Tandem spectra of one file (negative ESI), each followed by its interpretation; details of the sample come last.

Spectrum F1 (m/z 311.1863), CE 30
59.0139 = 350 = C2H3O2-
83.0251 = 369
223.2076 = 1000 = C15H27O-
267.1977 = 381
Call: The ion is C17H27O5-. Elutes at 1413 s.

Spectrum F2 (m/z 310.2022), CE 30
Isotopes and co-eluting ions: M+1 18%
52.9037 = 277
98.0249 = 1000 = C4H4NO2-
99.0552 = 270
248.2020 = 400 = C16H26NO-
Call: The ion is C17H28NO4-. Elutes at 1413 s.

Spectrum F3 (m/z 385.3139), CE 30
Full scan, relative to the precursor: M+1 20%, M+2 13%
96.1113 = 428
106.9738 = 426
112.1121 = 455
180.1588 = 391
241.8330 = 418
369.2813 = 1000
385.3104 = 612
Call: Not annotated. Elutes at 1403 s.

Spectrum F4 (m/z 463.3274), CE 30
59.0140 = 219 = C2H3O2-
61.9885 = 85
147.0641 = 80
283.2644 = 1000 = C18H35O2-
334.2486 = 80
Call: The ion is C24H47O8-. Another ion of the same compound would help confirm this. Elutes at 1405 s.

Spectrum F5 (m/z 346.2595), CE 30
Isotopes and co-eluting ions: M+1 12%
50.8960 = 69
59.0138 = 1000 = C2H3O2-
65.0668 = 72
119.9475 = 69
135.8394 = 73
135.8529 = 61
143.1609 = 81
235.9747 = 162
307.2335 = 67
Call: The ion is C18H36NO5-. Elutes at 1411 s.
Possible structures for C16H33NO3 [M+CH3COO]- (probability): Lauryl diethanolamide, CCCCCCCCCCCC(=O)N(CCO)CCO (0.28) | N-[2-(2-hydroxyethoxy)ethyl]dodecanamide, CCCCCCCCCCCC(=O)NCCOCCO (0.04) | other (0.68)

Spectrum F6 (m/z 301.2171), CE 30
59.0138 = 208 = C2H3O2-
121.0295 = 1000 = C7H5O2-
301.2162 = 243 = C20H29O2- (precursor)
Call: C20H29O2-; most likely C20H30O2 as [M-H]-. No structure assigned. Elutes at 1409 s.

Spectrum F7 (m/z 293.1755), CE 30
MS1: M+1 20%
61.9884 = 323
166.0621 = 126
178.0071 = 118
193.1602 = 1000 = C13H21O-
221.1559 = 153
236.1055 = 155 = C13H16O4-•
249.1863 = 430 = C16H25O2-
293.1773 = 694 = C17H25O4- (precursor)
Call: The ion is C17H25O4-. Elutes at 1412 s.

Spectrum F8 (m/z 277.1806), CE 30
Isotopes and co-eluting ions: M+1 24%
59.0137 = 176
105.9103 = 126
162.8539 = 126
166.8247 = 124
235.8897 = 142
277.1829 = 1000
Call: Not annotated. Elutes at 1406 s.

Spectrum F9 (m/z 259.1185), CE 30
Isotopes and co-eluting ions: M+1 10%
50.0027 = 227
59.0138 = 313 = C2H3O2-
73.0296 = 231 = C3H5O2-
121.0296 = 1000 = C7H5O2-
246.8618 = 256
259.1197 = 557 = C12H19O6- (precursor)
Call: The ion is C12H19O6-. Elutes at 1407 s.

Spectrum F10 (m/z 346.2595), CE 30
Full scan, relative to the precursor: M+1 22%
59.0138 = 1000 = C2H3O2-
61.9883 = 78
121.0287 = 84 = C7H5O2-
202.7969 = 74
229.2408 = 67
235.9745 = 180
Call: The ion is C18H36NO5-. Elutes at 1406 s.
Possible structures for C16H33NO3 [M+CH3COO]- (probability): Lauryl diethanolamide, CCCCCCCCCCCC(=O)N(CCO)CCO (0.28) | N-[2-(2-hydroxyethoxy)ethyl]dodecanamide, CCCCCCCCCCCC(=O)NCCOCCO (0.04) | other (0.68)

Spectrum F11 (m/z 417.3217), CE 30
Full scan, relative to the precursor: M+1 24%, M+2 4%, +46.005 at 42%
59.0139 = 1000 = C2H3O2-
105.9232 = 125
128.1431 = 109
330.7475 = 113
Call: The ion is C23H45O6-. Elutes at 1412 s.

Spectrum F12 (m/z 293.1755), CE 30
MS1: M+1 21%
61.9883 = 172
193.1597 = 1000 = C13H21O-
236.1039 = 143
249.1867 = 542 = C16H25O2-
293.1766 = 530 = C17H25O4- (precursor)
Call: The ion is C17H25O4-. Elutes at 1407 s.

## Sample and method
Instrument: Thermo Orbitrap ID-X Tribrid
Preparation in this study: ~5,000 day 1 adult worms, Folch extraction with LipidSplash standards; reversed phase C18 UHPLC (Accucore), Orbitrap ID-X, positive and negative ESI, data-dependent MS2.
Method: negative mode lipidomics, C18
Run type: pooled QC
Sample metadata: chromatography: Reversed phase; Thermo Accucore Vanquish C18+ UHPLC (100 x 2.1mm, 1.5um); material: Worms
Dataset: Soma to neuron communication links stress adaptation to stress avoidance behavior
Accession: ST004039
